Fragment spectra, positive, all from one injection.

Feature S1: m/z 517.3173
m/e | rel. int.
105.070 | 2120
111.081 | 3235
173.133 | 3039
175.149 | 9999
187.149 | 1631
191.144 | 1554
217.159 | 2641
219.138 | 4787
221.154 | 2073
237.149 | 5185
Ion C30H45O7+, likely [M+H]+ of C30H44O7; structure open. Class: Prenol lipids. Retention 13.5 min.

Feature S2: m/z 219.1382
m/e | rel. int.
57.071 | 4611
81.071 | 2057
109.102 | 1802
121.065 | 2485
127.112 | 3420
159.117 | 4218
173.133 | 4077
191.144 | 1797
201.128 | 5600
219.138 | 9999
Ion formula C14H19O2+; adduct and structure open. May be an in-source fragment of S1. Retention 13.5 min.

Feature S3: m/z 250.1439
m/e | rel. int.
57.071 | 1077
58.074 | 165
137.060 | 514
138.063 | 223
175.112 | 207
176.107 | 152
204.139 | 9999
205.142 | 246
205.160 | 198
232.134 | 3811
Ion formula C14H20NO3+; adduct and structure open. Retention 13.5 min.

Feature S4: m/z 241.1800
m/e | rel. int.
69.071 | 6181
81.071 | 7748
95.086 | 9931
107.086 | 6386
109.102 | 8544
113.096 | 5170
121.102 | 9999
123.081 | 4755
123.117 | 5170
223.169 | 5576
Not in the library, but it fragments like FA 18:2;O offset by -56.0626 = -C4H8. (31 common, 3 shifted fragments) That gives C14H24O3 ([M+H]+). The link is tentative. Retention 13.6 min.

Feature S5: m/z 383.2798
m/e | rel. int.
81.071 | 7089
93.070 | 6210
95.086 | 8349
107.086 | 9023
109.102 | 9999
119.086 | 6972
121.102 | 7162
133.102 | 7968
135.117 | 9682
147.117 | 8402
Ion C22H39O5+, likely [M+H]+ of C22H38O5; structure open. Class: Prenol lipids. Retention 13.6 min.

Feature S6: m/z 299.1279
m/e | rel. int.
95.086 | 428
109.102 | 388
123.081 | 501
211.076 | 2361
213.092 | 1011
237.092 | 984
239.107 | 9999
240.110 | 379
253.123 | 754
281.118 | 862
Ion C18H19O4+, likely [M+H]+ of C18H18O4; structure open. Retention 13.6 min.

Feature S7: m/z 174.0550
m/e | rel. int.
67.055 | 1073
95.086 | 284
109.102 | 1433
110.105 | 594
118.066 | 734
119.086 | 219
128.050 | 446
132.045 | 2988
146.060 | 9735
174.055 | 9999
Ion formula C10H8NO2+; adduct and structure open. Class: Indoles and derivatives. Retention 13.7 min.
Ranked candidates: 32% (2-oxo-2,3-dihydro-1H-indol-3-yl)acetic acid, O=C(O)CC1C(O)=Nc2ccccc21 as [M+H-H2O]+; 4% 1,8b-dihydrofuro[2,3-b]indol-2-one, O=C1CC2C(=Nc3ccccc32)O1 as [M+H]+; 64% none of these

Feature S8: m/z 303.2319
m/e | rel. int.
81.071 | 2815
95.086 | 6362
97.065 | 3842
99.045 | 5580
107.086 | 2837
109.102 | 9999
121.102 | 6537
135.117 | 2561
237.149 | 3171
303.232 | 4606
Ion formula C20H31O2+; adduct and structure open. Retention 13.7 min.

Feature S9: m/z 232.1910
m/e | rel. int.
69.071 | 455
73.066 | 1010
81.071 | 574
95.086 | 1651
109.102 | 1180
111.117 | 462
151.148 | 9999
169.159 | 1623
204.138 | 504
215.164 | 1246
Ion formula C12H26NO3+; adduct and structure open. Retention 13.7 min.

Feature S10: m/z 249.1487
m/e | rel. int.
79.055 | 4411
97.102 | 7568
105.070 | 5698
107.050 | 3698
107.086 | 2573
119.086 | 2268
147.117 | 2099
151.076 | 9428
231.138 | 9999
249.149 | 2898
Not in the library, but it fragments like Helenine (C=C1C(=O)OC2CC3(C)CCCC(C)C3=CC12) offset by +15.9949 = +O. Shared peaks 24, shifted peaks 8. Formula C15H20O3, [M+H]+. The formula is firmer than the structure. Retention 13.7 min.

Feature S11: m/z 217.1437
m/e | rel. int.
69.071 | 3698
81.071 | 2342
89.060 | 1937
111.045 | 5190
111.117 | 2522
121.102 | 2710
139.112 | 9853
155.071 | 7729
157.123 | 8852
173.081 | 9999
Ion C11H21O4+, likely [M+H]+ of C11H20O4; structure open. Retention 13.7 min.
Ranked candidates for C11H20O4 [M+H]+: 8% Undecanedioic acid, O=C(O)CCCCCCCCCC(=O)O; 6% 10-Methoxy-10-oxodecanoic acid, COC(=O)CCCCCCCCC(=O)O; 86% none of these

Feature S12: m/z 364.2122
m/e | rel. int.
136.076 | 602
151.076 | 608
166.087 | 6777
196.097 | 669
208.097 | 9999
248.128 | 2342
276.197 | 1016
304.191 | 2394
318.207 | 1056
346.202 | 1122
Ion C20H30NO5+, likely [M+H]+ of C20H29NO5; structure open. Retention 13.9 min.

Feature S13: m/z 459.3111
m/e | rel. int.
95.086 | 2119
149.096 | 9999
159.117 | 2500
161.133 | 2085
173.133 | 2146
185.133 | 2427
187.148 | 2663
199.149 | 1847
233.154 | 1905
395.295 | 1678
Ion formula C28H43O5+; adduct and structure open. Retention 13.9 min.

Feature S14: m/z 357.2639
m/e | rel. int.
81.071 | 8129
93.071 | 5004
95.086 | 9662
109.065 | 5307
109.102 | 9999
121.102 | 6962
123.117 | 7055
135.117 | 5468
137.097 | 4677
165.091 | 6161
Ion C20H37O5+, likely [M+H]+ of C20H36O5; structure open. Retention 13.9 min.

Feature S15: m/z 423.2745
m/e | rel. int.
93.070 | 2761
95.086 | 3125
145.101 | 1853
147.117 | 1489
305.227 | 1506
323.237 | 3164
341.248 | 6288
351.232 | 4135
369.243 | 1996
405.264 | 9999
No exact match. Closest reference: 12-Ketolithocholic acid, CC(CCC(=O)O)C1CCC2C3CCC4CC(O)CCC4(C)C3CC(=O)C12C ([M+H]+ 391.2843), shifted by +31.9898 (+O2). (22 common, 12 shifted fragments) That gives C24H38O6 ([M+H]+). The scaffold is a hypothesis. Retention 13.9 min.

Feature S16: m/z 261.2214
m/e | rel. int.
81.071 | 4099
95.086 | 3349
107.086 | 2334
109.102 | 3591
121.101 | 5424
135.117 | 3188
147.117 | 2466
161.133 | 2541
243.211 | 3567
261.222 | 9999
Ion formula C18H29O+; adduct and structure open. Retention 13.9 min.

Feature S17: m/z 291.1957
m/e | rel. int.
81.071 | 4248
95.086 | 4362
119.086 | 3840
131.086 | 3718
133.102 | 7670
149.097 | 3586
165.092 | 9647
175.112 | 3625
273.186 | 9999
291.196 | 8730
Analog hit: FA 18:4;O | [M+H-H2O]+ | delta +15.9949 | +O. 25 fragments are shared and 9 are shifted. Ion formula C18H27O3+. Treat the relationship as a lead only. Retention 13.9 min.

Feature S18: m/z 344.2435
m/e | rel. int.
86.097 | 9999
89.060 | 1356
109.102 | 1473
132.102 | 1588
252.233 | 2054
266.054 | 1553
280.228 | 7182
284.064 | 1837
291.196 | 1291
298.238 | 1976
Ion C18H34NO5+, likely [M+H]+ of C18H33NO5; structure open. Class: Carboxylic acids and derivatives. Retention 13.9 min.
Ranked candidates for C18H33NO5 [M+H]+: 8% CC(C)CC(NC(=O)CCCCCCCCCCC(=O)O)C(=O)O (in silico); 4% CCC(C)C(NC(=O)CCCCCCCCCCC(=O)O)C(=O)O (in silico); 88% none of these

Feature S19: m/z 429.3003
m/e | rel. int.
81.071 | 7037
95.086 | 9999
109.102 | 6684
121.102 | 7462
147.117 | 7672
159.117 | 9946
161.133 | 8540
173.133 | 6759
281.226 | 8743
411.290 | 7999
Ion formula C27H41O4+; adduct and structure open. Class: Steroids and steroid derivatives. Retention 13.9 min.

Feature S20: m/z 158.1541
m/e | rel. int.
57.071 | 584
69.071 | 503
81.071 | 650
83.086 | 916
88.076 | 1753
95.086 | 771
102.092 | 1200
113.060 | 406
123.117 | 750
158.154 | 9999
Ion C9H20NO+, likely [M+H]+ of C9H19NO; structure open. Retention 13.9 min.
Ranked candidates for C9H19NO [M+H]+: 33% Nonanamide, CCCCCCCCC(N)=O; 67% none of these

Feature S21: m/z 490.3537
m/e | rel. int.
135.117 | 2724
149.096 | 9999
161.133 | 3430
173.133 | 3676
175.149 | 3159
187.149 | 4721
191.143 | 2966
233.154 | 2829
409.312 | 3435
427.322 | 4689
Ion formula C29H48NO5+; adduct and structure open. Retention 14.0 min.

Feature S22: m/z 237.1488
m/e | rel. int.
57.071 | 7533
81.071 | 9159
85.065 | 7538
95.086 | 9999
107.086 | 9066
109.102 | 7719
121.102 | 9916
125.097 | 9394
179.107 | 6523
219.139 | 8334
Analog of Walleminone (C=C1CC(O)C(O)C(C)C(=O)CC2C1CC2(C)C); mass difference -16.0313, -CH4. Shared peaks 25, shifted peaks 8. That gives C14H20O3 ([M+H]+). The formula is firmer than the structure. Retention 14.0 min.

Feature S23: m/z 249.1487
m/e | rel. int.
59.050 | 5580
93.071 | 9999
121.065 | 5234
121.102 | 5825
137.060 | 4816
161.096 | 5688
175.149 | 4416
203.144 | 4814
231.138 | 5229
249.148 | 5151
Level 3: C15H20O3 | [M+H]+ | parthenolide or isomer | C=C1C(=O)OC2C1CCC(C)=CCCC1(C)OC21. Class: Lipids and lipid-like molecules / Prenol lipids. Retention 14.1 min.

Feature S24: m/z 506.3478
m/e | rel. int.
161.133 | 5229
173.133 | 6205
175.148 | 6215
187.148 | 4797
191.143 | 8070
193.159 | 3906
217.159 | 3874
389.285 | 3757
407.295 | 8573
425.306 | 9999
Level 4: C29H48NO6+. Retention 14.1 min.

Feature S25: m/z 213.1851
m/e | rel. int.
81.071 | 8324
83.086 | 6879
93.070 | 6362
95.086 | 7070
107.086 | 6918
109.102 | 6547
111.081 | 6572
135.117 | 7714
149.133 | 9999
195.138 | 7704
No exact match. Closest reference: 5-Dodecanolide, CCCCCCCC1CCCC(=O)O1 ([M+H]+ 199.1693), shifted by +14.0157 (+CH2). 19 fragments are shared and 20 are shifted. Likely C13H24O2, observed as [M+H]+. Probably one more CH2 (methylated form or homolog); the site is not known. Treat the relationship as a lead only. Retention 14.1 min.

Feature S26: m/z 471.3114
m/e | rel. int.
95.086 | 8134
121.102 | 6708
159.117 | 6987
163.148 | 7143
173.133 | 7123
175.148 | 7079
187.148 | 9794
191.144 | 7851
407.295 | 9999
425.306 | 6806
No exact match. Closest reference: Arjungenin, CC1(C)CCC2(C(=O)O)CCC3(C)C(=CCC4C5(C)CC(O)C(O)C(C)(CO)C5CCC43C)C2C1O ([M+H-H2O]+ 487.3418), shifted by -16.0313 (-CH4). (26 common, 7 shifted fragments) That gives C29H43O5+. The link is tentative. Retention 14.2 min.

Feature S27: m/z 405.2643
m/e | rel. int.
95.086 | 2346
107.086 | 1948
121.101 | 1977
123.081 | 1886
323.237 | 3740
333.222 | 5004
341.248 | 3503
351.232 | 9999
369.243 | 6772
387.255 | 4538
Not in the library, but it fragments like Dehydrocholic acid (CC(CCC(=O)O)C1CCC2C3C(=O)CC4CC(=O)CCC4(C)C3CC(=O)C12C) offset by +2.0157 = +H2. (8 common, 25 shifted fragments) Ion C24H37O5+, neutral C24H36O5. The formula is firmer than the structure. Retention 14.2 min.

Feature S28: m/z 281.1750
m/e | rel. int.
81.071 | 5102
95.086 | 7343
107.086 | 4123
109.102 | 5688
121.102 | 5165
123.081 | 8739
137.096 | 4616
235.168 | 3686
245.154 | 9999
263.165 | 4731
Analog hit: 5-hydroxyculmorin | CC1(C)C(O)CCC2(C)C3C(O)CC2(C)C(O)C31 | [M+H-H2O]+ | delta +43.9898 | +CO2. 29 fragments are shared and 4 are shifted. That gives C16H25O4+. The link is tentative. Retention 14.2 min.

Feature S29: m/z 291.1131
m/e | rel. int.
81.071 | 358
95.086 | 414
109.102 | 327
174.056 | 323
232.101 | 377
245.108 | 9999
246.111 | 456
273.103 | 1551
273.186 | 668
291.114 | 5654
Ion C18H15N2O2+, likely [M+H]+ of C18H14N2O2; structure open. Retention 14.2 min.

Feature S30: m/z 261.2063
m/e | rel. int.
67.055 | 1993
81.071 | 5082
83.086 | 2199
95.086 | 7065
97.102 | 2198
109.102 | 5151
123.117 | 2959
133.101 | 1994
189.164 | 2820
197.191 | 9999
Ion C14H29O4+, likely [M+H]+ of C14H28O4; structure open. Retention 14.2 min.
Ranked candidates for C14H28O4 [M+H]+: 43% 2,14-dihydroxytetradecanoic acid, O=C(O)C(O)CCCCCCCCCCCCO; 57% none of these

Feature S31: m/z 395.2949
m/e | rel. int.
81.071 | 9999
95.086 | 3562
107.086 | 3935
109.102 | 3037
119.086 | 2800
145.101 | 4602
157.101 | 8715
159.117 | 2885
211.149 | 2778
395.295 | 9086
Ion formula C27H39O2+; adduct and structure open. Class: Steroids and steroid derivatives. Retention 14.2 min.

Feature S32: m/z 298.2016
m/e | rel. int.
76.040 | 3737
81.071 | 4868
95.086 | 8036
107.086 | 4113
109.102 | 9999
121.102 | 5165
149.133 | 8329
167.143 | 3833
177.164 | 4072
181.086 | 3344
Ion formula C16H28NO4+; adduct and structure open. Class: Carboxylic acids and derivatives. Retention 14.3 min.

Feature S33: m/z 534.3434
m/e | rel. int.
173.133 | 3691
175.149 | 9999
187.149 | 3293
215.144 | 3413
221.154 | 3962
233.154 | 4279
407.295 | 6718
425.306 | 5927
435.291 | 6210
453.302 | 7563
Ion C30H48NO7+, likely [M+NH4]+ of C30H44O7; structure open. Retention 14.3 min.

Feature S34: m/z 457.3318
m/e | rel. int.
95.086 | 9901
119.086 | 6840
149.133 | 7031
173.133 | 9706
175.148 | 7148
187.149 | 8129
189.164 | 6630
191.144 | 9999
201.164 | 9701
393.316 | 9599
Level 3: related to the [M+H]+ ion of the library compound, CC(=CCCC(C)C1CCC2(C)C3=CCC4C(C)(C)C(=O)CCC4(C)C3CCC12C)C(=O)O, with +O -CH2 (+1.9793 Da). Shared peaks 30, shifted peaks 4. Formula C29H44O4, [M+H]+. The formula is firmer than the structure. Retention 14.3 min.

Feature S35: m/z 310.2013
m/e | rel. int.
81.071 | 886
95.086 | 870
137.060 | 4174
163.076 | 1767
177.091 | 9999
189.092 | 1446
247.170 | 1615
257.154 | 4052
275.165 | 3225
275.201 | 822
Ion C17H28NO4+, likely [M+NH4]+ of C17H24O4; structure open. Retention 14.3 min.
Ranked candidates for C17H24O4 [M+NH4]+: 28% Cc1cc(O)cc2c1OC(C)(CCCC(C)C(=O)O)CC2; 6% Cc1cc(O)cc2c1OC(C)(CCC=C(CO)CO)CC2; 5% CCC(CC1(C)CCc2cc(O)c(C)c(C)c2O1)C(=O)O; 3% Cc1c(O)cc2c(c1C)OC(C)(CCCCC(=O)O)CC2; 58% none of these

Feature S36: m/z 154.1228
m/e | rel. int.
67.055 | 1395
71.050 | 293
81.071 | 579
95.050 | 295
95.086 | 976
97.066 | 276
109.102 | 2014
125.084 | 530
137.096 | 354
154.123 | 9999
Ion formula C9H16NO+; adduct and structure open. Retention 14.3 min.

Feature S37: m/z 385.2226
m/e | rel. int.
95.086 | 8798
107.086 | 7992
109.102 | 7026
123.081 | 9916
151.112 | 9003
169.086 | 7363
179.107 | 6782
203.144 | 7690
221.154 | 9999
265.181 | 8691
Ion formula probably C20H33O7+. Retention 14.3 min.

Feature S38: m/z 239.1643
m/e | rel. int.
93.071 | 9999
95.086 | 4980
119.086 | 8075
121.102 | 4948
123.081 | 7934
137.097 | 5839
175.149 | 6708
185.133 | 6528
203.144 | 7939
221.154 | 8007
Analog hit: 5-hydroxyculmorin | CC1(C)C(O)CCC2(C)C3C(O)CC2(C)C(O)C31 | [M+H-H2O]+ | delta +1.9793 | +O -CH2. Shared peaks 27, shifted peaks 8. Ion formula C14H23O3+. The formula is firmer than the structure. Retention 14.3 min.

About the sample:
Species: Mus musculus
Instrument: Q-Exactive
Study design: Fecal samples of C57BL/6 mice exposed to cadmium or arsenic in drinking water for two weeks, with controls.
Sample metadata: method: nanoLC Q-Exactive positive DDA; time: 2 weeks exposure; strain: C57BL/6; material: feces; medium: drinking water
Data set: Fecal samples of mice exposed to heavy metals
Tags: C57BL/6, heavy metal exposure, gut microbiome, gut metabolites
